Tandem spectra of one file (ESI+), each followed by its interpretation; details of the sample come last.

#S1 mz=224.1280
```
• 58.0658 — 0.05 [C3H8N+],
• 60.0815 — 0.76 [C3H10N+],
• 75.0849 — 0.03,
• 86.0969 — 0.08 [C5H12N+],
• 90.9772 — 0.04,
• 93.0702 — 0.09 [C7H9+],
• 95.0494 — 0.05 [C6H7O+],
• 104.9927 — 0.11,
• 113.9638 — 0.19,
• 114.9486 — 0.05,
• 119.0492 — 0.12 [C8H7O+],
• 121.0650 — 0.06 [C8H9O+],
• 123.0441 — 0.35 [C7H7O2+],
• 124.0477 — 0.05,
• 137.9639 — 0.17,
• 138.9640 — 0.04,
• 141.9585 — 0.16,
• 147.0438 — 0.20 [C9H7O2+],
• 155.9745 — 0.36,
• 156.9759 — 0.05,
• 156.9826 — 0.13,
• 159.9462 — 0.05,
• 159.9689 — 0.08,
• 164.9203 — 0.10,
• 165.0546 — 1.00 [C9H9O3+],
• 166.0576 — 0.08,
• 174.9931 — 0.10,
• 177.9560 — 0.17,
• 182.9616 — 0.10,
• 200.9724 — 0.27,
• 201.9731 — 0.05,
• 212.2217 — 0.04,
• 224.1280 — 0.81 [C12H18NO3+ (precursor)]
```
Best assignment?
Ion formula C12H18NO3+; adduct and structure open. Likely class: Carboxylic acids and derivatives. (p = 1.00). Retention 23 s.

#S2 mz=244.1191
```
• 58.0659 — 0.01 [C3H8N+],
• 59.0610 — 0.02 [C2H7N2+],
• 90.9770 — 0.02,
• 107.0608 — 0.01 [C6H7N2+],
• 107.9670 — 0.03,
• 109.0764 — 0.01 [C6H9N2+],
• 110.0715 — 0.03 [C5H8N3+],
• 111.0918 — 0.01 [C6H11N2+],
• 112.0870 — 0.03 [C5H10N3+],
• 118.0865 — 0.01,
• 120.0557 — 0.01 [C6H6N3+],
• 122.0711 — 0.01 [C6H8N3+],
• 134.0710 — 0.01 [C7H8N3+],
• 136.0866 — 0.02 [C7H10N3+],
• 137.0819 — 0.01 [C6H9N4+],
• 148.0867 — 0.01 [C8H10N3+],
• 162.0657 — 0.01 [C8H8N3O+],
• 162.1022 — 0.02 [C9H12N3+],
• 163.0979 — 0.01 [C8H11N4+],
• 175.0977 — 0.03 [C9H11N4+],
• 185.0819 — 0.01 [C10H9N4+],
• 186.0659 — 0.01 [C10H8N3O+],
• 186.1026 — 0.01 [C11H12N3+],
• 187.0974 — 0.02 [C10H11N4+],
• 201.1133 — 0.01 [C11H13N4+],
• 202.1083 — 0.02 [C10H12N5+],
• 203.0924 — 0.04 [C10H11N4O+],
• 203.1031 — 0.01,
• 203.1289 — 0.02,
• 204.1239 — 0.02,
• 216.1241 — 0.01 [C11H14N5+],
• 226.1080 — 0.03 [C12H12N5+],
• 226.1796 — 0.01,
• 227.1279 — 0.01,
• 228.1237 — 0.01,
• 244.1189 — 1.00 [C12H14N5O+ (precursor)]
```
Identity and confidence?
Level 4: C12H14N5O+. Retention 497 s.

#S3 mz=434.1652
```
• 80.9485 — 0.03,
• 85.0289 — 0.04 [C4H5O2+],
• 90.9772 — 0.09,
• 94.9124 — 0.03,
• 141.0180 — 0.11 [C6H5O4+],
• 149.0235 — 0.05 [C8H5O3+],
• 164.9203 — 0.05,
• 181.0857 — 1.00 [C10H13O3+],
• 182.0892 — 0.09,
• 220.9342 — 0.04,
• 223.0963 — 0.58 [C12H15O4+],
• 224.0994 — 0.06,
• 235.9839 — 0.04,
• 241.1066 — 0.08 [C12H17O5+],
• 339.1071 — 0.11 [C16H19O8+],
• 367.9071 — 0.04,
• 381.1178 — 0.22 [C18H21O9+],
• 399.1273 — 0.04
```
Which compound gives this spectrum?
C18H28NO11+; most likely C18H24O11 as [M+NH4]+. No structure assigned. (p = 0.99). Retention 206 s.

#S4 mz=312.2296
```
• 60.0389 — 0.04,
• 69.0707 — 0.04 [C5H9+],
• 75.9423 — 0.04,
• 77.0920 — 0.04,
• 80.9483 — 0.07,
• 82.9458 — 0.04,
• 90.9771 — 0.22,
• 93.0703 — 0.05 [C7H9+],
• 95.0859 — 0.08 [C7H11+],
• 98.9845 — 1.00 [C2H4KO2+],
• 103.0816 — 0.05,
• 104.0116 — 0.04,
• 107.9670 — 0.06,
• 155.0468 — 0.10 [C6H12KO2+],
• 177.9961 — 0.04,
• 202.8959 — 0.06,
• 209.8611 — 0.04,
• 211.1095 — 0.07 [C10H20KO2+],
• 248.9003 — 0.17,
• 251.0914 — 0.05,
• 266.9102 — 0.06,
• 267.1725 — 0.09 [C14H28KO2+],
• 277.2158 — 0.08,
• 295.2266 — 0.06
```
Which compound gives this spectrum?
Ion formula C16H35KNO2+; adduct and structure open. This ion alone may not settle the call. (p = 0.98). Retention 315 s.

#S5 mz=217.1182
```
• 67.0622 — 0.03,
• 67.9094 — 0.03,
• 72.0449 — 0.03,
• 72.0814 — 0.10 [C4H10N+],
• 72.9800 — 0.03,
• 80.9484 — 0.35,
• 82.9455 — 0.13,
• 84.0449 — 0.18 [C4H6NO+],
• 85.0289 — 0.26 [C4H5O2+],
• 90.9771 — 0.09,
• 91.8587 — 0.03,
• 102.0552 — 0.03,
• 111.0920 — 0.07 [C6H11N2+],
• 112.0759 — 1.00 [C6H10NO+],
• 113.0792 — 0.05,
• 116.1072 — 0.04,
• 126.0551 — 0.05 [C6H8NO2+],
• 128.9509 — 0.07,
• 129.1023 — 0.32 [C6H13N2O+],
• 130.0499 — 0.59 [C5H8NO3+],
• 130.1057 — 0.04,
• 138.8558 — 0.03,
• 146.9613 — 0.03,
• 157.0970 — 0.24 [C7H13N2O2+],
• 158.0811 — 0.17 [C7H12NO3+],
• 159.0649 — 0.03,
• 161.0185 — 0.07,
• 171.1128 — 0.18 [C8H15N2O2+],
• 172.0609 — 0.05 [C7H10NO4+],
• 175.1076 — 0.21 [C7H15N2O3+],
• 176.1106 — 0.04,
• 176.9717 — 0.05,
• 199.1081 — 0.05 [C9H15N2O3+],
• 217.1179 — 0.06 [C9H17N2O4+ (precursor)]
```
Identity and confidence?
C9H17N2O4+; most likely C9H16N2O4 as [M+H]+. No structure assigned. (p = 0.97). Retention 27 s.
Possible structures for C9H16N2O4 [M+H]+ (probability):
- N-acetyltheanine, CCNC(=O)CCC(NC(C)=O)C(=O)O, p=47%
- something else, p=53%

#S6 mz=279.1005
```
• 52.9270 — 0.07,
• 56.0502 — 0.33 [C3H6N+],
• 80.9483 — 0.13,
• 82.9453 — 0.10,
• 84.0448 — 0.25 [C4H6NO+],
• 102.0549 — 0.10 [C4H8NO2+],
• 104.0531 — 0.59 [C4H10NS+],
• 120.0808 — 0.27,
• 130.0499 — 0.20 [C5H8NO3+],
• 132.0655 — 0.24,
• 133.0316 — 0.68 [C5H9O2S+],
• 149.0232 — 0.25,
• 150.0582 — 1.00 [C5H12NO2S+],
• 164.9201 — 0.10,
• 201.0467 — 0.13,
• 216.0688 — 0.13 [C9H14NO3S+],
• 219.0567 — 0.98,
• 220.0598 — 0.10,
• 230.9561 — 0.09,
• 249.0410 — 0.10
```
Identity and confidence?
Level 3: C10H18N2O5S | [M+H]+ | gamma-Glutamylmethionine or isomer | CSCCC(NC(=O)CCC(N)C(=O)O)C(=O)O. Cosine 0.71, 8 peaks. Retention 31 s.

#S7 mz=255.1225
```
• 67.0547 — 0.02,
• 68.9390 — 0.02,
• 74.0972 — 0.02,
• 80.9484 — 0.09,
• 82.9452 — 0.03,
• 83.0863 — 0.02,
• 90.1273 — 0.03,
• 95.0859 — 0.03,
• 111.0444 — 0.05 [C6H7O2+],
• 121.1009 — 0.03,
• 128.9535 — 0.12,
• 131.0858 — 0.03,
• 135.0805 — 0.20 [C9H11O+],
• 136.0839 — 0.03,
• 137.0959 — 0.03,
• 140.0681 — 0.05,
• 141.8876 — 0.02,
• 149.0960 — 0.04 [C10H13O+],
• 159.1170 — 0.03,
• 177.0909 — 0.09 [C11H13O2+],
• 191.1067 — 0.03,
• 195.1015 — 1.00 [C11H15O3+],
• 196.1051 — 0.11,
• 199.7843 — 0.02,
• 237.1118 — 0.07 [C13H17O4+],
• 240.1942 — 0.03
```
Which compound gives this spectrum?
C13H19O5+; most likely C13H18O5 as [M+H]+. No structure assigned. (p = 0.97). Retention 218 s.
Possible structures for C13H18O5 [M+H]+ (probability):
- 3,4-dimethyl-5-carboxyethyl-2-furanbutanoic acid, Cc1c(CCCC(=O)O)oc(CCC(=O)O)c1C, p=49%
- 4-methyl-5-carboxyethyl-2-furanpentanoic acid, Cc1cc(CCCCC(=O)O)oc1CCC(=O)O, p=11%
- something else, p=40%

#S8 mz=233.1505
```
• 56.0502 — 0.29 [C3H6N+],
• 59.0611 — 0.34 [C2H7N2+],
• 81.0452 — 0.25 [C4H5N2+],
• 83.0609 — 0.34 [C4H7N2+],
• 95.0608 — 0.27 [C5H7N2+],
• 97.0764 — 0.44 [C5H9N2+],
• 98.0716 — 0.22 [C4H8N3+],
• 109.0764 — 0.48 [C6H9N2+],
• 110.0715 — 0.63 [C5H8N3+],
• 111.0919 — 0.55 [C6H11N2+],
• 112.0871 — 0.75 [C5H10N3+],
• 122.0713 — 0.45 [C6H8N3+],
• 123.0918 — 0.22 [C7H11N2+],
• 124.0870 — 0.63 [C6H10N3+],
• 134.0712 — 0.23 [C7H8N3+],
• 136.0869 — 0.45 [C7H10N3+],
• 137.0823 — 0.28 [C6H9N4+],
• 138.1026 — 0.33 [C7H12N3+],
• 148.0869 — 0.44 [C8H10N3+],
• 149.0819 — 0.38 [C7H9N4+],
• 150.1025 — 0.53 [C8H12N3+],
• 151.0976 — 0.62 [C7H11N4+],
• 163.0977 — 0.33 [C8H11N4+],
• 164.1177 — 0.20 [C9H14N3+],
• 165.1133 — 0.20 [C8H13N4+],
• 174.1023 — 0.21 [C10H12N3+],
• 175.0978 — 0.51 [C9H11N4+],
• 177.1133 — 0.30,
• 188.0929 — 0.31 [C9H10N5+],
• 189.1136 — 0.22 [C10H13N4+],
• 190.1085 — 0.34 [C9H12N5+],
• 191.1290 — 0.48 [C10H15N4+],
• 192.1247 — 0.57 [C9H14N5+],
• 216.1242 — 0.33 [C11H14N5+],
• 217.1449 — 0.20,
• 233.1502 — 1.00 [C11H17N6+ (precursor)]
```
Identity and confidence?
Ion formula C11H17N6+; adduct and structure open. This ion alone may not settle the call. (p = 0.98). Retention 478 s.

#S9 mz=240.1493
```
• 71.0152 — 0.02,
• 90.9768 — 0.02,
• 93.0702 — 0.02 [C7H9+ from *c1ccccc1C],
• 100.1124 — 0.07,
• 101.1159 — 0.02,
• 106.0654 — 0.04 [C7H8N+ from *Nc1ccccc1C],
• 108.0811 — 0.19 [C7H10N+ from *Nc1ccccc1C],
• 113.0230 — 0.02,
• 131.9744 — 0.04,
• 133.0760 — 0.15 [C8H9N2+ from *C(N)=Nc1ccccc1C],
• 134.0795 — 0.03,
• 135.0474 — 0.06,
• 139.1615 — 0.02,
• 152.8161 — 0.02,
• 159.9689 — 0.06,
• 172.1776 — 0.02,
• 223.1226 — 0.07 [C15H15N2+],
• 240.1491 — 1.00 [C15H18N3+ (precursor)]
```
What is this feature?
Best structure, with high confidence: Ditolylguanidine, Cc1ccccc1N=C(N)Nc1ccccc1C (C15H17N3, [M+H]+). Likely class: Benzene and substituted derivatives. (p = 0.93). Retention 177 s.
Possible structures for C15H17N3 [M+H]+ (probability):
- Ditolylguanidine, Cc1ccccc1N=C(N)Nc1ccccc1C, p=93%
- something else, p=7%

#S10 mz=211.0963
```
• 67.0549 — 0.02,
• 70.0657 — 0.03,
• 71.0497 — 0.06 [C4H7O+],
• 80.9484 — 0.14,
• 81.0703 — 0.03,
• 82.9454 — 0.06,
• 83.0221 — 0.05,
• 88.0761 — 0.05,
• 91.0547 — 0.02,
• 93.0703 — 0.04,
• 95.0495 — 0.13 [C6H7O+],
• 95.0858 — 0.03,
• 97.0652 — 0.03,
• 99.0444 — 0.02,
• 105.0337 — 0.50 [C7H5O+],
• 105.0701 — 0.05 [C8H9+],
• 106.0371 — 0.04,
• 107.0858 — 0.13 [C8H11+],
• 109.0649 — 0.02,
• 119.0857 — 0.03,
• 126.1279 — 0.02,
• 133.1011 — 0.05 [C10H13+],
• 135.0800 — 0.03,
• 135.1166 — 0.06,
• 139.1228 — 0.03,
• 141.1385 — 0.06,
• 147.0249 — 0.03,
• 149.0596 — 1.00 [C9H9O2+],
• 150.0630 — 0.12,
• 151.0388 — 0.02,
• 151.1116 — 0.03,
• 167.1542 — 0.05,
• 175.1112 — 0.02,
• 175.1479 — 0.05,
• 193.1218 — 0.03,
• 193.1585 — 0.02
```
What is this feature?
C11H15O4+; most likely C11H14O4 as [M+H]+. No structure assigned. Likely class: Benzene and substituted derivatives. (p = 0.95). Retention 190 s.
Possible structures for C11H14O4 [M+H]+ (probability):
- 2-(2-Hydroxyethoxy)ethyl benzoate, O=C(OCCOCCO)c1ccccc1, p=37%
- something else, p=63%

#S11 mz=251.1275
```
• 57.0706 — 0.03,
• 59.0499 — 0.02,
• 80.9483 — 0.10,
• 115.9524 — 0.02,
• 129.1538 — 0.02,
• 133.0071 — 0.03,
• 139.0386 — 0.04 [C7H7O3+],
• 141.9132 — 0.03,
• 153.0545 — 0.12 [C8H9O3+],
• 208.8349 — 0.03,
• 209.1170 — 1.00 [C12H17O3+],
• 210.1203 — 0.18,
• 233.1171 — 0.03
```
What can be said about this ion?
Ion formula C14H19O4+; adduct and structure open. (p = 1.00). Retention 234 s.
Possible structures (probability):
- CCCCCc1oc(CCC(=O)O)c(C(=O)O)c1C as [M+H-H2O]+, p=12%
- (7-methoxy-2,2-dimethyl-3,4-dihydrochromen-6-yl) acetate, COc1cc2c(cc1OC(C)=O)CCC(C)(C)O2 as [M+H]+, p=10%
- something else, p=78%

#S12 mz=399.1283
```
• 59.0499 — 0.04,
• 64.9076 — 0.03,
• 80.9485 — 0.13,
• 82.9455 — 0.03,
• 85.0289 — 0.06 [C4H5O2+],
• 90.9772 — 0.04,
• 96.8583 — 0.03,
• 111.0445 — 0.06 [C6H7O2+],
• 118.9725 — 0.03,
• 128.9536 — 0.06,
• 129.0548 — 0.06 [C6H9O3+],
• 141.0183 — 0.04,
• 147.8660 — 0.03,
• 181.0857 — 1.00 [C10H13O3+],
• 182.0897 — 0.09,
• 184.1084 — 0.03,
• 205.8159 — 0.03,
• 223.0964 — 0.29 [C12H15O4+],
• 229.2046 — 0.03,
• 241.1073 — 0.04,
• 247.0964 — 0.04 [C14H15O4+],
• 258.8751 — 0.04,
• 339.1073 — 0.10 [C16H19O8+],
• 356.3413 — 0.04,
• 378.4566 — 0.03,
• 381.1169 — 0.09
```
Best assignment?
Ion formula C18H23O10+; adduct and structure open. (p = 0.97). Retention 206 s.

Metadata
Organism or sample type: Homo sapiens
Mass spectrometer: Q Exactive
Material: blood plasma
Project: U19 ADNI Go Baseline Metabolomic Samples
